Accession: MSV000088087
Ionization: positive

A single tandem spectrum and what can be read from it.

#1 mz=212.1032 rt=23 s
70.0654 (18) = C4H8N+, 87.0441 (9) = C4H7O2+, 101.0598 (16) = C5H9O2+, 111.0555 (11) = C5H7N2O+, 125.0712 (28) = C6H9N2O+, 126.0664 (8) = C5H8N3O+, 152.0708 (9) = C8H10NO2+, 152.0819 (11) = C7H10N3O+, 153.0660 (8) = C7H9N2O2+, 167.0816 (9) = C8H11N2O2+, 176.0708 (16), 194.0818 (27), 194.0929 (58) = C9H12N3O2+, 195.0769 (100) = C9H11N2O3+, 195.1132 (16), 196.0803 (9), 196.1084 (12), 212.1033 (35) = precursor
Interpretation: C9H14N3O3+; most likely C9H13N3O3 as [M+H]+. No structure assigned. Estimated probability 0.82.
